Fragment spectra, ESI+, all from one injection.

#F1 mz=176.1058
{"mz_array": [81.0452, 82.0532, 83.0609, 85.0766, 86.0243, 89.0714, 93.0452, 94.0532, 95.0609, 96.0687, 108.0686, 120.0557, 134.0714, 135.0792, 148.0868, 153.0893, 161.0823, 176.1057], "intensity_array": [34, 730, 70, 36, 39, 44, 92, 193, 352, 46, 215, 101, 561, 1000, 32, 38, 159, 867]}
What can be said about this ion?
Ion formula C9H15NNaO+; adduct and structure open. This ion alone may not settle the call. Confidence 0.94. Retention time: 3.9 min.
Fragment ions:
  176.1057 C9H15NNaO+ (precursor)
  135.0792 C7H12NaO+

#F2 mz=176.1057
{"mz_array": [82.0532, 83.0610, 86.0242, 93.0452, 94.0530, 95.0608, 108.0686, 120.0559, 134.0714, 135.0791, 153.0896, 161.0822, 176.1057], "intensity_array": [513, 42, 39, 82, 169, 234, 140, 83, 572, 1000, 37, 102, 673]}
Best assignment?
Ion formula C9H15NNaO+; adduct and structure open. This ion alone may not settle the call. Confidence 0.95. Retention time: 5.8 min.
Fragment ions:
  176.1057 C9H15NNaO+ (precursor)
  135.0791 C7H12NaO+

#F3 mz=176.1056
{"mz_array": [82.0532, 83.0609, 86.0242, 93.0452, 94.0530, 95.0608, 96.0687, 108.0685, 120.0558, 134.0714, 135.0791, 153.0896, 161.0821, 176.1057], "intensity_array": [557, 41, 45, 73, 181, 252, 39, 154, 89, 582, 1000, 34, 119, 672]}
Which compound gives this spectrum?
Ion formula C9H15NNaO+; adduct and structure open. This ion alone may not settle the call. Confidence 0.93. Retention time: 5.1 min.
Fragment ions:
  176.1057 C9H15NNaO+ (precursor)
  135.0791 C7H12NaO+

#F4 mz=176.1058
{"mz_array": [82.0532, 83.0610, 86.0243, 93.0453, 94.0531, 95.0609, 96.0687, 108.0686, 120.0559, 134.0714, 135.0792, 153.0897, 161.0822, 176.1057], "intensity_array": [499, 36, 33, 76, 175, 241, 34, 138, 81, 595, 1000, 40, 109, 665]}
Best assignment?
Ion formula C9H15NNaO+; adduct and structure open. This ion alone may not settle the call. Confidence 0.96. Retention time: 6.5 min.
Fragment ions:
  176.1057 C9H15NNaO+ (precursor)
  135.0792 C7H12NaO+

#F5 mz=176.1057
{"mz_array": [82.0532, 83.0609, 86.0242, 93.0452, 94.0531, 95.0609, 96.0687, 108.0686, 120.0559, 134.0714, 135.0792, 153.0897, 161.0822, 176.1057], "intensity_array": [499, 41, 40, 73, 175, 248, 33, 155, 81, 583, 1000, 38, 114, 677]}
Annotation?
Ion formula C9H15NNaO+; adduct and structure open. This ion alone may not settle the call. Confidence 0.95. Retention time: 6.4 min.
Fragment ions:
  176.1057 C9H15NNaO+ (precursor)
  135.0792 C7H12NaO+

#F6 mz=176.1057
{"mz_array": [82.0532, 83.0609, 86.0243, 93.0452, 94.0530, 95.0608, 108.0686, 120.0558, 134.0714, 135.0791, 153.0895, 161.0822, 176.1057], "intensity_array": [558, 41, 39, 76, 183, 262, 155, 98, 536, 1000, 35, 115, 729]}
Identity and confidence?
Ion formula C9H15NNaO+; adduct and structure open. This ion alone may not settle the call. Confidence 0.94. Retention time: 4.8 min.
Fragment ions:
  176.1057 C9H15NNaO+ (precursor)
  135.0791 C7H12NaO+

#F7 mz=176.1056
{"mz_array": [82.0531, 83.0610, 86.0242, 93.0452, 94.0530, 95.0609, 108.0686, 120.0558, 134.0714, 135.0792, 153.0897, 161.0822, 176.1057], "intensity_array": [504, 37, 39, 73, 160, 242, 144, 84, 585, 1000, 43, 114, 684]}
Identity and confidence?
Ion formula C9H15NNaO+; adduct and structure open. This ion alone may not settle the call. Confidence 0.91. Retention time: 6.7 min.
Fragment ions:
  176.1057 C9H15NNaO+ (precursor)
  135.0792 C7H12NaO+

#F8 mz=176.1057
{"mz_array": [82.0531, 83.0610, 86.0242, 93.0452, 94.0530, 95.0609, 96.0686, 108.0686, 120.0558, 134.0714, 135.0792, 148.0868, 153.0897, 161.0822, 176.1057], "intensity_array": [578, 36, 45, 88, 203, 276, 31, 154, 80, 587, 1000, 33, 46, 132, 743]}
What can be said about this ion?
Ion formula C9H15NNaO+; adduct and structure open. This ion alone may not settle the call. Confidence 0.94. Retention time: 4.6 min.
Fragment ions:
  176.1057 C9H15NNaO+ (precursor)
  135.0792 C7H12NaO+

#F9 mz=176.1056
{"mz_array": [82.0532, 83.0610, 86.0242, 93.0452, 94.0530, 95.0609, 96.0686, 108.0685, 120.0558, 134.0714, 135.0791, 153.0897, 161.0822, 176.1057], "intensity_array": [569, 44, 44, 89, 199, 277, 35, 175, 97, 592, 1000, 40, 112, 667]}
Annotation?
Ion formula C9H15NNaO+; adduct and structure open. This ion alone may not settle the call. Confidence 0.95. Retention time: 4.7 min.
Fragment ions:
  176.1057 C9H15NNaO+ (precursor)
  135.0791 C7H12NaO+

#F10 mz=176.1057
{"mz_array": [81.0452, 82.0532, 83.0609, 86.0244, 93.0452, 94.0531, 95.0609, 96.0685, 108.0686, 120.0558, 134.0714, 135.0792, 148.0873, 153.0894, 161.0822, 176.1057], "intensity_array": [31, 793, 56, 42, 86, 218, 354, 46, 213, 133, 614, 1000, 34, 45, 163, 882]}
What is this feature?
Ion formula C9H15NNaO+; adduct and structure open. This ion alone may not settle the call. Confidence 0.90. Retention time: 4.1 min.
Fragment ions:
  176.1057 C9H15NNaO+ (precursor)
  135.0792 C7H12NaO+

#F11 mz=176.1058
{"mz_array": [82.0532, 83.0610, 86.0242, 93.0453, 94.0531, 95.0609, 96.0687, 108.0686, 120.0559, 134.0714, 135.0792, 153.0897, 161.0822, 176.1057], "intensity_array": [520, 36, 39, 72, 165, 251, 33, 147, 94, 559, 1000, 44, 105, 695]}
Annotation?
Ion formula C9H15NNaO+; adduct and structure open. This ion alone may not settle the call. Confidence 0.93. Retention time: 5.5 min.
Fragment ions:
  176.1057 C9H15NNaO+ (precursor)
  135.0792 C7H12NaO+

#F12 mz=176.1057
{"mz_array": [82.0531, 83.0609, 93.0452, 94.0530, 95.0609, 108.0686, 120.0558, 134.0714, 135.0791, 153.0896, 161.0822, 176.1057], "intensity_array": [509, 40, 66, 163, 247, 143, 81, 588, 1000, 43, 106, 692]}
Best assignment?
Ion formula C9H15NNaO+; adduct and structure open. This ion alone may not settle the call. Confidence 0.95. Retention time: 6.6 min.
Fragment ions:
  176.1057 C9H15NNaO+ (precursor)
  135.0791 C7H12NaO+

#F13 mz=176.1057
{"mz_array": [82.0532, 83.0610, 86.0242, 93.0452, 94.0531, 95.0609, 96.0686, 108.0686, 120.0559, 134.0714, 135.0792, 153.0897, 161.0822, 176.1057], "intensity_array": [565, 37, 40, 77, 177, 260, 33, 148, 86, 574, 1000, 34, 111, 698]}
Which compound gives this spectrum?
Ion formula C9H15NNaO+; adduct and structure open. This ion alone may not settle the call. Confidence 0.93. Retention time: 5.4 min.
Fragment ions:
  176.1057 C9H15NNaO+ (precursor)
  135.0792 C7H12NaO+

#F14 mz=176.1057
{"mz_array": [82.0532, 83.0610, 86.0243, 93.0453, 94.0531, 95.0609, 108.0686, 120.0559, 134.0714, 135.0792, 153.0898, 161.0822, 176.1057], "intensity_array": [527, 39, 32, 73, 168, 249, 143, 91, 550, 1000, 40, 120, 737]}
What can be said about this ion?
Ion formula C9H15NNaO+; adduct and structure open. This ion alone may not settle the call. Confidence 0.92. Retention time: 6.0 min.
Fragment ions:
  176.1057 C9H15NNaO+ (precursor)
  135.0792 C7H12NaO+

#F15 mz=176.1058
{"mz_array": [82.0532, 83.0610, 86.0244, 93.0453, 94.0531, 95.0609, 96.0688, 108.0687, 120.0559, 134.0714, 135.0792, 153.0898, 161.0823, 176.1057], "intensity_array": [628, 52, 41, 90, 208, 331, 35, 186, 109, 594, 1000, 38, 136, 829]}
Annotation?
Ion formula C9H15NNaO+; adduct and structure open. This ion alone may not settle the call. Confidence 0.95. Retention time: 4.3 min.
Fragment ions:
  176.1057 C9H15NNaO+ (precursor)
  135.0792 C7H12NaO+

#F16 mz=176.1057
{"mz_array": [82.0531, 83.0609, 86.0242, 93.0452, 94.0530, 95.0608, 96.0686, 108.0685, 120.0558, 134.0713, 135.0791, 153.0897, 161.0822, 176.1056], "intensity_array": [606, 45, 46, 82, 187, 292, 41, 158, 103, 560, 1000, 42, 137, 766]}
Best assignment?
Ion formula C9H15NNaO+; adduct and structure open. This ion alone may not settle the call. Confidence 0.91. Retention time: 4.7 min.
Fragment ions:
  176.1056 C9H15NNaO+ (precursor)
  135.0791 C7H12NaO+

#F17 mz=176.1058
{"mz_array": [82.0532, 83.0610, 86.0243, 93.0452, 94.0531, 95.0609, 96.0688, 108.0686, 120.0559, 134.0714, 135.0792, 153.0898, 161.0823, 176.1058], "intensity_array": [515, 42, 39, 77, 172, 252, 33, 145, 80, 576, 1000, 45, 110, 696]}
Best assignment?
Ion formula C9H15NNaO+; adduct and structure open. This ion alone may not settle the call. Confidence 0.92. Retention time: 5.2 min.
Fragment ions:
  176.1058 C9H15NNaO+ (precursor)
  135.0792 C7H12NaO+

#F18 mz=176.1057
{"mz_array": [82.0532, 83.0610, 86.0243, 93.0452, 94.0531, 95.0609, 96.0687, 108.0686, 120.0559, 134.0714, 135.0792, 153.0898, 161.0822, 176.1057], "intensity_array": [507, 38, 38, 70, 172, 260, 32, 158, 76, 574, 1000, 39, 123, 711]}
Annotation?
Ion formula C9H15NNaO+; adduct and structure open. This ion alone may not settle the call. Confidence 0.93. Retention time: 5.9 min.
Fragment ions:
  176.1057 C9H15NNaO+ (precursor)
  135.0792 C7H12NaO+

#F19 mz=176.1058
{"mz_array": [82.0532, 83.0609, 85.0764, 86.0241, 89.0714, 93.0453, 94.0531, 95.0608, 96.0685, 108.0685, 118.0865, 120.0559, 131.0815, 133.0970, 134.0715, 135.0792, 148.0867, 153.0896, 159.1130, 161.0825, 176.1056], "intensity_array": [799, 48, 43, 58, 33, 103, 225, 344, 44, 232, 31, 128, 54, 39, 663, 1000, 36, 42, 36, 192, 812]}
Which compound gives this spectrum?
Ion formula C9H15NNaO+; adduct and structure open. This ion alone may not settle the call. Confidence 0.92. Retention time: 3.7 min.
Fragment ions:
  176.1056 C9H15NNaO+ (precursor)
  135.0792 C7H12NaO+

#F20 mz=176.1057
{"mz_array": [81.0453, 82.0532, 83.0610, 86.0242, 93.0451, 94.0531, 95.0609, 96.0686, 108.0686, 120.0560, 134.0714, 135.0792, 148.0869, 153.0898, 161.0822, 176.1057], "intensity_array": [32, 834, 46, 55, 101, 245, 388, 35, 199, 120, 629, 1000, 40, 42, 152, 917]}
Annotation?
Ion formula C9H15NNaO+; adduct and structure open. This ion alone may not settle the call. Confidence 0.92. Retention time: 4.1 min.
Fragment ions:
  176.1057 C9H15NNaO+ (precursor)
  135.0792 C7H12NaO+

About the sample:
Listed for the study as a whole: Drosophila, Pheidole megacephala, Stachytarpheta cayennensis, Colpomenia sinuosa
Mass spectrometer: Q Exactive
Method: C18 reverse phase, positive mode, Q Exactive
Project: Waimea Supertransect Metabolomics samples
